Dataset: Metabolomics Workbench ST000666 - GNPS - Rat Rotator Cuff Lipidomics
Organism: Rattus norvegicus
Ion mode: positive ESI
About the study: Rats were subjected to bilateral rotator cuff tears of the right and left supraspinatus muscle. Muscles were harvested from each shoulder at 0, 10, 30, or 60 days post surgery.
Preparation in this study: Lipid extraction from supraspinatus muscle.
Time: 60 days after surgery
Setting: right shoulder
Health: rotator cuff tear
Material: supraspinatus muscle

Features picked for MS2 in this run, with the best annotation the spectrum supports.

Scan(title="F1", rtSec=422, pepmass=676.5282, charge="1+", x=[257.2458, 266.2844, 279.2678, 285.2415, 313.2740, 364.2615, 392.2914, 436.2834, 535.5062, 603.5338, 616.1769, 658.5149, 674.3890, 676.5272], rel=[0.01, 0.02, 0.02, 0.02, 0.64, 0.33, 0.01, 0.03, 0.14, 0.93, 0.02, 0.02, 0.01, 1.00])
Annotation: Ion C37H75NO7P+, likely [M+H]+ of C37H74NO7P; structure open.
Peak assignments: 676.5272: C37H75NO7P+ (precursor) | 535.5062: C35H67O3+ | 313.2740: C19H37O3+

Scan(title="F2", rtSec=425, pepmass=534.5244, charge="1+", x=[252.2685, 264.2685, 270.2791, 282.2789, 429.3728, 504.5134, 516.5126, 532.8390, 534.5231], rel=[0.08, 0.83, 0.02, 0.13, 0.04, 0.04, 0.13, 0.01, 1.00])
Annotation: Ion formula C35H68NO2+; adduct and structure open. Class: Sphingolipids.
Peak assignments: 534.5231: C35H68NO2+ (precursor) | 516.5126: C35H66NO+ loss of H2O | 504.5134: C34H66NO+ loss of CH2O | 282.2789: C18H36NO+ | 264.2685: C18H34N+ | 252.2685: C17H34N+

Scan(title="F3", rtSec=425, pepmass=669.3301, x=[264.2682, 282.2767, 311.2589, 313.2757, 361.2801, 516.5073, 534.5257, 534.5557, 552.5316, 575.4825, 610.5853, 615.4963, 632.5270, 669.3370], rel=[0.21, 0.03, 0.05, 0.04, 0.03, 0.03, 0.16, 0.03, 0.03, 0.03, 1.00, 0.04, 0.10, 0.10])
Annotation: Unknown.

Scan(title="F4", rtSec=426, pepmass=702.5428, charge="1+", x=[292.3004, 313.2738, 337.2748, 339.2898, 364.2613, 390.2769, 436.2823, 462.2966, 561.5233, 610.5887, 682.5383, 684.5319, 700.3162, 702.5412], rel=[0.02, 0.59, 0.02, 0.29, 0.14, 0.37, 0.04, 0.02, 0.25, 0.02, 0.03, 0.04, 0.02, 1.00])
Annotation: Ion C39H77NO7P+, likely [M+H]+ of C39H76NO7P; structure open. Class: Glycerophospholipids.
Peak assignments: 702.5412: C39H77NO7P+ (precursor) | 684.5319: C39H75NO6P+ loss of H2O | 561.5233: C37H69O3+ | 436.2823: C21H43NO6P+ | 390.2769: C20H41NO4P+ | 339.2898: C21H39O3+ | 313.2738: C19H37O3+

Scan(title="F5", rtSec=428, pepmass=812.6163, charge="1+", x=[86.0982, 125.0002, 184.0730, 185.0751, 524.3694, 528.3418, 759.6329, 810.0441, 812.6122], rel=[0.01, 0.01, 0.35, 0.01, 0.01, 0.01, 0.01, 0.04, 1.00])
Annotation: PC 38:3, C46H86NO8P, [M+H]+; phosphatidylcholine by its class-specific fragments.
Peak assignments: 812.6122: C46H87NO8P+ (precursor) | 184.0730: C5H15NO4P+

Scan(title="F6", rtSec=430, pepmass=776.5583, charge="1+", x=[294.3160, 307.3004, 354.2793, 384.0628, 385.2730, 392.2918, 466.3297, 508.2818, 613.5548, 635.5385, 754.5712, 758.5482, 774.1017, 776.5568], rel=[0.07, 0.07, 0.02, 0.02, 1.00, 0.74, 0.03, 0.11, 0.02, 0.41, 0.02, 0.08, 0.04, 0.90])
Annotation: Ion formula C45H79NO7P+; adduct and structure open. Class: Glycerophospholipids.
Peak assignments: 776.5568: C45H79NO7P+ (precursor) | 758.5482: C45H77NO6P+ loss of H2O | 635.5385: C43H71O3+ | 508.2818: C27H43NO6P+ | 392.2918: C20H43NO4P+ | 307.3004: C21H39O+ | 294.3160: C20H40N+

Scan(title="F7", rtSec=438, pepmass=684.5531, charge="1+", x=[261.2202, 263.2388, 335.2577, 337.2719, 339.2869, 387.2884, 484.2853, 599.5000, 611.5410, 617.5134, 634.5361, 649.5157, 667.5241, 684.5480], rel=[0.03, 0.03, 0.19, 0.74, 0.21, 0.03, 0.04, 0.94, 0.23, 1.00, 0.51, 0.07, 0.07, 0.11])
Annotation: Ion formula C43H74NO5+; adduct and structure open. Class: Glycerolipids.
Peak assignments: 684.5480: C43H74NO5+ (precursor) | 649.5157: C43H69O4+ loss of H2O + NH3 | 634.5361: C39H72NO5+ loss of C4H2 | 617.5134: C39H69O5+ loss of C4H5N | 611.5410: C41H71O3+ loss of C2H3NO2 | 599.5000: C39H67O4+ loss of C4H7NO | 339.2869: C21H39O3+ | 337.2719: C21H37O3+ | 335.2577: C21H35O3+

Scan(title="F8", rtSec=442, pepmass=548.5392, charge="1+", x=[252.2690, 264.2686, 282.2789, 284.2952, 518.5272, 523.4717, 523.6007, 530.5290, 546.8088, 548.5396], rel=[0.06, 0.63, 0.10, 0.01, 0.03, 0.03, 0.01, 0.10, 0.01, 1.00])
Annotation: Ion formula C36H70NO2+; adduct and structure open. Class: Sphingolipids.
Peak assignments: 548.5396: C36H70NO2+ (precursor) | 530.5290: C36H68NO+ loss of H2O | 518.5272: C35H68NO+ loss of CH2O | 282.2789: C18H36NO+ | 264.2686: C18H34N+ | 252.2690: C17H34N+

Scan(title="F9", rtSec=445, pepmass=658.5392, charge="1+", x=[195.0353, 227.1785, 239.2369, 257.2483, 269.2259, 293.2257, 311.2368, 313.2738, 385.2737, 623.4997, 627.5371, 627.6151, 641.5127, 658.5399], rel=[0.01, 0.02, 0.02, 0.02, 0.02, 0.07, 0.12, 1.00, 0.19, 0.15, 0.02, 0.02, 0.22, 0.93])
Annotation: Level 3: DG 16:0_22:6 | C41H68O5 | [M+NH4]+.
Peak assignments: 658.5399: C41H72NO5+ (precursor) | 641.5127: C41H69O5+ loss of NH3 | 623.4997: C41H67O4+ loss of H2O + NH3 | 385.2737: C25H37O3+ | 313.2738: C19H37O3+ | 311.2368: C22H31O+ | 293.2257: C22H29+

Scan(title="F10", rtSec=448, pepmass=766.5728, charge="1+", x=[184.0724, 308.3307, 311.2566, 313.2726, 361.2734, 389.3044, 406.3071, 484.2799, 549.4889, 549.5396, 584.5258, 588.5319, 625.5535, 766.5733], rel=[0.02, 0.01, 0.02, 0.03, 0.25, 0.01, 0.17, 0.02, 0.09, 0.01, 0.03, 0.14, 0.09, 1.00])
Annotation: Ion formula C44H81NO7P+; adduct and structure open.
Peak assignments: 766.5733: C44H81NO7P+ (precursor) | 625.5535: C42H73O3+ | 549.5396: C40H69+ | 549.4889: C35H65O4+ | 484.2799: C25H43NO6P+ | 406.3071: C21H45NO4P+ | 389.3044: C25H41O3+ | 361.2734: C23H37O3+ | 313.2726: C19H37O3+ | 311.2566: C19H35O3+ | 308.3307: C21H42N+ | 184.0724: C5H15NO4P+

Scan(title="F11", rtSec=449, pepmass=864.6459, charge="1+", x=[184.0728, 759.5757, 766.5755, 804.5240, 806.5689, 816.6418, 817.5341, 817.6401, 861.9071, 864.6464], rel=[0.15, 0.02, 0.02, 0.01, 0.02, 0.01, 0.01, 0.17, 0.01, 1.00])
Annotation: PC 42:5, C50H90NO8P, [M+H]+; phosphatidylcholine by its class-specific fragments.
Peak assignments: 864.6464: C50H91NO8P+ (precursor) | 806.5689: C46H81NO8P+ loss of C4H10 | 766.5755: C44H81NO7P+ loss of C6H10O | 184.0728: C5H15NO4P+

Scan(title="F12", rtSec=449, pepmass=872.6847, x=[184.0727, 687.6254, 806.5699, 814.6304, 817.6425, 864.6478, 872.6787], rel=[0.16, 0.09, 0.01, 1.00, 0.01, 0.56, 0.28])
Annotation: Unassigned.

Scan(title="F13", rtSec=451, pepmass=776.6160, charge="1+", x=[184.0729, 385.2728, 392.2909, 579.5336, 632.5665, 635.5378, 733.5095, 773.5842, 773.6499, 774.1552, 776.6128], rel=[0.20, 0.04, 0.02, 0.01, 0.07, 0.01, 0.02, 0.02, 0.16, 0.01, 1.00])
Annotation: Lipid: PC 35:0 (C43H86NO8P, [M+H]+).
Peak assignments: 776.6128: C43H87NO8P+ (precursor) | 635.5378: C36H76O6P+ | 579.5336: C37H71O4+ | 392.2909: C20H43NO4P+ | 184.0729: C5H15NO4P+

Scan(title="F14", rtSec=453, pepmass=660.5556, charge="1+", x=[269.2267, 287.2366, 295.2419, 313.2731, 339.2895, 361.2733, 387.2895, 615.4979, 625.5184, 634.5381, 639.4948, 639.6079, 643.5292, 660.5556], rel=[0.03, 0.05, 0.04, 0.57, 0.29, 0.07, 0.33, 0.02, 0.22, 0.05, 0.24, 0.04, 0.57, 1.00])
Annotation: [M+NH4]+ of DG 38:5, C41H70O5 (rule-based lipid annotation).
Peak assignments: 660.5556: C41H74NO5+ (precursor) | 643.5292: C41H71O5+ loss of NH3 | 634.5381: C39H72NO5+ loss of C2H2 | 625.5184: C41H69O4+ loss of H2O + NH3 | 615.4979: C39H67O5+ loss of C2H7N | 387.2895: C25H39O3+ | 361.2733: C23H37O3+ | 339.2895: C21H39O3+ | 313.2731: C19H37O3+ | 295.2419: C22H31+ | 287.2366: C20H31O+ | 269.2267: C20H29+

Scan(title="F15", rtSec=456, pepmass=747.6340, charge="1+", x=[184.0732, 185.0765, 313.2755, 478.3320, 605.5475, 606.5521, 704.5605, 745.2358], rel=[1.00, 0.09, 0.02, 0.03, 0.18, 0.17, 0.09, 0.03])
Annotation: Lipid: SM 37:0;O2 (C42H87N2O6P, [M+H]+). Sum composition; the individual chains are not resolved.
Peak assignments: 184.0732: C5H15NO4P+

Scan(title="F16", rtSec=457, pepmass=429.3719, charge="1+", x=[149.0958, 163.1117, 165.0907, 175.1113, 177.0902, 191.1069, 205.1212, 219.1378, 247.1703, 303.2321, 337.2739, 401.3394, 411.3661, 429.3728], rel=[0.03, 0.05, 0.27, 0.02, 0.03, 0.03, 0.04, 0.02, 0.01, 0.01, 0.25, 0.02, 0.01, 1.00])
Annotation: Ion formula C29H49O2+; adduct and structure open. Class: Prenol lipids.
Peak assignments: 429.3728: C29H49O2+ (precursor) | 401.3394: C27H45O2+ loss of C2H4 | 303.2321: C20H31O2+ | 247.1703: C16H23O2+ | 219.1378: C14H19O2+ | 205.1212: C13H17O2+ | 191.1069: C12H15O2+ | 177.0902: C11H13O2+ | 175.1113: C12H15O+ | 165.0907: C10H13O2+ | 163.1117: C11H15O+ | 149.0958: C10H13O+
Chance of each structure: Cc1c(C)c2c(c(C)c1O)C=CC(C)(CCCC(C)CCCC(C)CCCC(C)C)O2 as [M+H]+ 12% | Tocopherylquinone, CC1=C(C)C(=O)C(CCC(C)(O)CCCC(C)CCCC(C)CCCC(C)C)=C(C)C1=O as [M+H-H2O]+ 9% | Cc1c(C)c2c(c(C)c1O)CCC(C)(CCCC(C)CCCC(C)CCCC(C)(C)O)O2 as [M+H-H2O]+ 4% | 13-hydroxy-alpha-tocopherol, Cc1c(C)c2c(c(C)c1O)CCC(C)(CCCC(C)CCCC(C)CCCC(C)CO)O2 as [M+H-H2O]+ 3% | something else 72%

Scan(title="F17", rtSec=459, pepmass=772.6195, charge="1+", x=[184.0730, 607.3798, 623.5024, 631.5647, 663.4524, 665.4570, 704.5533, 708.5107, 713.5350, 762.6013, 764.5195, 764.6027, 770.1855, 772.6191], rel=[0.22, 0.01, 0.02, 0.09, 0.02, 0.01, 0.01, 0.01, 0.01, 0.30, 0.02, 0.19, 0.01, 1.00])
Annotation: Level 3: PC O-36:2 | C44H86NO7P | [M+H]+.
Peak assignments: 772.6191: C44H87NO7P+ (precursor) | 631.5647: C41H75O4+ | 623.5024: C34H72O7P+ | 184.0730: C5H15NO4P+

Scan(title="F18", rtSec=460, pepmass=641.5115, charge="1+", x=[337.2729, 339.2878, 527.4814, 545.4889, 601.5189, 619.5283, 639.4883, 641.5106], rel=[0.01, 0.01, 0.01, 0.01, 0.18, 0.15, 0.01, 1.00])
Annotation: Ion formula probably C39H70NaO5+.

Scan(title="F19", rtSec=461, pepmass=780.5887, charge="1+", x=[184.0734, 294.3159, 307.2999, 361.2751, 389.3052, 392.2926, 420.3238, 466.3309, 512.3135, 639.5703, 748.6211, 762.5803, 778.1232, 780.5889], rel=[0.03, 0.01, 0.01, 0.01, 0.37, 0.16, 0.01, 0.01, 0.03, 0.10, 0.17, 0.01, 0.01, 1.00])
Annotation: Ion formula C45H83NO7P+; adduct and structure open. Class: Glycerophospholipids.
Peak assignments: 780.5889: C45H83NO7P+ (precursor) | 639.5703: C43H75O3+ | 512.3135: C27H47NO6P+ | 389.3052: C25H41O3+ | 184.0734: C5H15NO4P+

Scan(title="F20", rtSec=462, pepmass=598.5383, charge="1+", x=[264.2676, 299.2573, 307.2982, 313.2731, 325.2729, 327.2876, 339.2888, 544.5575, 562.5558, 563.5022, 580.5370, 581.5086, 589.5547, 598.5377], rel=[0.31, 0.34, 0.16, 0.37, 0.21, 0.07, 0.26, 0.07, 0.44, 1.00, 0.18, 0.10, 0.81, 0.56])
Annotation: Ion formula C36H72NO5+; adduct and structure open. Class: Glycerolipids.
Peak assignments: 598.5377: C36H72NO5+ (precursor) | 563.5022: C36H67O4+ loss of H2O + NH3 | 339.2888: C21H39O3+ | 327.2876: C20H39O3+ | 325.2729: C20H37O3+ | 313.2731: C19H37O3+ | 307.2982: C21H39O+ | 299.2573: C18H35O3+ | 264.2676: C18H34N+

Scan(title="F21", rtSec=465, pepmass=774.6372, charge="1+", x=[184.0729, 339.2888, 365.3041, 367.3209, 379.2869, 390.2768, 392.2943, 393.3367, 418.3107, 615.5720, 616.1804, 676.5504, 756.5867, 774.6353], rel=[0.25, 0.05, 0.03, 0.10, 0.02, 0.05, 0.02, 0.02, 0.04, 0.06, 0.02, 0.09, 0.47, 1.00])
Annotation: [M+H]+ of PC O-36:1, C44H88NO7P (rule-based lipid annotation).
Peak assignments: 774.6353: C44H89NO7P+ (precursor) | 615.5720: C41H75O3+ | 393.3367: C25H45O3+ | 367.3209: C23H43O3+ | 365.3041: C23H41O3+ | 339.2888: C21H39O3+ | 184.0729: C5H15NO4P+

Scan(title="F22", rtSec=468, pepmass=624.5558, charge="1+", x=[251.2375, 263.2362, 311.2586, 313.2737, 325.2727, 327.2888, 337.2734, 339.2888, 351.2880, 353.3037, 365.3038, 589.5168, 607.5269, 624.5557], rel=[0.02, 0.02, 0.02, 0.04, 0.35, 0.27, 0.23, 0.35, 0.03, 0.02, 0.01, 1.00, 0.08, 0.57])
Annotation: diacylglycerol; DG 35:2; C38H70O5; [M+NH4]+. Only the total of carbons and double bonds is known.
Peak assignments: 624.5557: C38H74NO5+ (precursor) | 607.5269: C38H71O5+ loss of NH3 | 589.5168: C38H69O4+ loss of H2O + NH3 | 339.2888: C21H39O3+ | 337.2734: C21H37O3+ | 327.2888: C20H39O3+ | 325.2727: C20H37O3+ | 313.2737: C19H37O3+

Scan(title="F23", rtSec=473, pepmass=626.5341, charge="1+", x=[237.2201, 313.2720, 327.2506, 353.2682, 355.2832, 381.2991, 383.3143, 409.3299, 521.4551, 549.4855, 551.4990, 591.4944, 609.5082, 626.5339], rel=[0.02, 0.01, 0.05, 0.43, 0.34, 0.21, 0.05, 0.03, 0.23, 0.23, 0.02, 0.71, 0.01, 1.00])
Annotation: Ion formula C37H72NO6+; adduct and structure open. Class: Glycerolipids.
Peak assignments: 626.5339: C37H72NO6+ (precursor) | 591.4944: C37H67O5+ loss of H2O + NH3 | 549.4855: C35H65O4+ loss of C2H7NO2 | 521.4551: C33H61O4+ | 409.3299: C25H45O4+ | 383.3143: C23H43O4+ | 381.2991: C23H41O4+ | 355.2832: C21H39O4+ | 353.2682: C21H37O4+ | 327.2506: C19H35O4+

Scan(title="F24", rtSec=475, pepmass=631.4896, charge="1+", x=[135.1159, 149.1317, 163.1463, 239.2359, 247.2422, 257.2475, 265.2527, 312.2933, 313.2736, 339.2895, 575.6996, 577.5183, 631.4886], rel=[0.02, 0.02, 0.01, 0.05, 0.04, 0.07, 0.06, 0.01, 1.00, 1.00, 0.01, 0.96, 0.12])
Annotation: Ion formula probably C37H68NaO6+.
Peak assignments: 631.4886: C37H68NaO6+ (precursor) | 339.2895: C21H39O3+ | 313.2736: C19H37O3+ | 265.2527: C18H33O+ | 257.2475: C16H33O2+ | 239.2359: C16H31O+

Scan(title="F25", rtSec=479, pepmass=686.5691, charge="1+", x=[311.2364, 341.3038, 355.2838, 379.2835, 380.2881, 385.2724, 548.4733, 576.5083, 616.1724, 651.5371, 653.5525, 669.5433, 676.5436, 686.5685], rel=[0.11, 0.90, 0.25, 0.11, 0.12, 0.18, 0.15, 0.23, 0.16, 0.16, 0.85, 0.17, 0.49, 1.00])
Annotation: Level 3: DG 18:0_22:6 | C43H72O5 | [M+NH4]+.
Peak assignments: 686.5685: C43H76NO5+ (precursor) | 669.5433: C43H73O5+ loss of NH3 | 651.5371: C43H71O4+ loss of H2O + NH3 | 576.5083: C37H68O4+• | 385.2724: C25H37O3+ | 379.2835: C23H39O4+ | 355.2838: C21H39O4+ | 341.3038: C21H41O3+ | 311.2364: C22H31O+

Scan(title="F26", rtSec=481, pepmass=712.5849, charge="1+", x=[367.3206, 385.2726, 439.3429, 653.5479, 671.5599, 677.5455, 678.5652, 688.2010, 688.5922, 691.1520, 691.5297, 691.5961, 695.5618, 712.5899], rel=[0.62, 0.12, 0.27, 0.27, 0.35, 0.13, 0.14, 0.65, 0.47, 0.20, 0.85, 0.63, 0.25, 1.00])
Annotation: Head-group and chain ions give diacylglycerol: DG 20:1_22:6, C45H74O5, [M+NH4]+.
Peak assignments: 712.5899: C45H78NO5+ (precursor) | 695.5618: C45H75O5+ loss of NH3 | 677.5455: C45H73O4+ loss of H2O + NH3 | 671.5599: C43H75O5+ loss of C2H3N | 653.5479: C43H73O4+ loss of C2H5NO | 439.3429: C26H47O5+ | 385.2726: C25H37O3+ | 367.3206: C23H43O3+

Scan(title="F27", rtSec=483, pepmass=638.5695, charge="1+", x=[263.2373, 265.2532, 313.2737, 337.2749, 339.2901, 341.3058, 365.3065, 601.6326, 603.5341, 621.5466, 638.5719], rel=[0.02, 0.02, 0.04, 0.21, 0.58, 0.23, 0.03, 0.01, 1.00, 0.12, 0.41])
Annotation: Fragments are those of a diacylglycerol. Mass fits DG 36:2, C39H72O5, as [M+NH4]+. Only the total of carbons and double bonds is known.
Peak assignments: 638.5719: C39H76NO5+ (precursor) | 621.5466: C39H73O5+ loss of NH3 | 603.5341: C39H71O4+ loss of H2O + NH3 | 341.3058: C21H41O3+ | 339.2901: C21H39O3+ | 337.2749: C21H37O3+

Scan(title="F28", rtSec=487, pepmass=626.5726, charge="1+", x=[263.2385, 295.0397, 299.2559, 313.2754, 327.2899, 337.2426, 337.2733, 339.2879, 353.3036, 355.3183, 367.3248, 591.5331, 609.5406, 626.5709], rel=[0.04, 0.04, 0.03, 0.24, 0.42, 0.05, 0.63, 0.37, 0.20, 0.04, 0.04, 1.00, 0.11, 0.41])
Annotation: Ion formula C38H76NO5+; adduct and structure open. Class: Glycerolipids.
Peak assignments: 626.5709: C38H76NO5+ (precursor) | 591.5331: C38H71O4+ loss of H2O + NH3 | 353.3036: C22H41O3+ | 339.2879: C21H39O3+ | 337.2733: C21H37O3+ | 327.2899: C20H39O3+

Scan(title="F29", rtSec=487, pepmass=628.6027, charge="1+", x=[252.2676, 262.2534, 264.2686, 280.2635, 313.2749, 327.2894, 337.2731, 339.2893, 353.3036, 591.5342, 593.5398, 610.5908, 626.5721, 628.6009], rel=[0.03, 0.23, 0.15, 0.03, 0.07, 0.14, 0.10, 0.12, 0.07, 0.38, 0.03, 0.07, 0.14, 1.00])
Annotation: Formula only (level 4): ion C42H78NO2+; adduct uncertain.
Peak assignments: 628.6009: C42H78NO2+ (precursor) | 610.5908: C42H76NO+ loss of H2O | 313.2749: C22H35N+• | 280.2635: C18H34NO+ | 264.2686: C18H34N+ | 262.2534: C18H32N+ | 252.2676: C17H34N+

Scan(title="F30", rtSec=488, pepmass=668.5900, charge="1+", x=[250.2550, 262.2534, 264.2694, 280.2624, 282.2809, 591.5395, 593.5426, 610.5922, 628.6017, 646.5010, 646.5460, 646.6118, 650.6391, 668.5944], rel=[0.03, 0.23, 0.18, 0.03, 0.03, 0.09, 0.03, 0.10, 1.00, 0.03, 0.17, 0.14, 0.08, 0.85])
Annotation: Ion C42H79NNaO3+, likely [M+Na]+ of C42H79NO3; structure open. Class: Sphingolipids.
Peak assignments: 668.5944: C42H79NNaO3+ (precursor) | 264.2694: C18H34N+ | 262.2534: C18H32N+

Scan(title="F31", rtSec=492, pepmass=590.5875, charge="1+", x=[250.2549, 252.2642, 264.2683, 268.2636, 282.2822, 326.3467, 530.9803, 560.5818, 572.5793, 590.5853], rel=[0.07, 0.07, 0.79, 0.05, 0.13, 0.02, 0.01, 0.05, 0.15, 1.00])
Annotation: Ion formula C39H76NO2+; adduct and structure open. Class: Sphingolipids.
Peak assignments: 590.5853: C39H76NO2+ (precursor) | 572.5793: C39H74NO+ loss of H2O | 268.2636: C17H34NO+ | 264.2683: C18H34N+

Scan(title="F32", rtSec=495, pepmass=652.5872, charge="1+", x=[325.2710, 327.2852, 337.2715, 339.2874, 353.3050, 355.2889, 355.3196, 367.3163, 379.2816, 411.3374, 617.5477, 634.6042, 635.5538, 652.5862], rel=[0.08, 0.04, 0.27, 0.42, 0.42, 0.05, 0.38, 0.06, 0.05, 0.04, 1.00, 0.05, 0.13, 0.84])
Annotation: Lipid: DG 37:2 (C40H74O5, [M+NH4]+).
Peak assignments: 652.5862: C40H78NO5+ (precursor) | 617.5477: C40H73O4+ loss of H2O + NH3 | 355.3196: C22H43O3+ | 353.3050: C22H41O3+ | 339.2874: C21H39O3+ | 337.2715: C21H37O3+

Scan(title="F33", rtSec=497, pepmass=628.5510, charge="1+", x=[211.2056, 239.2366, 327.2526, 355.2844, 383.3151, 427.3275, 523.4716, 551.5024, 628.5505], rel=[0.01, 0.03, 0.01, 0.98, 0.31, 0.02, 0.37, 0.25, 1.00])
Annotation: Ion formula C37H74NO6+; adduct and structure open.
Peak assignments: 628.5505: C37H74NO6+ (precursor) | 551.5024: C35H67O4+ loss of C2H7NO2 | 523.4716: C33H63O4+ | 383.3151: C23H43O4+ | 355.2844: C21H39O4+
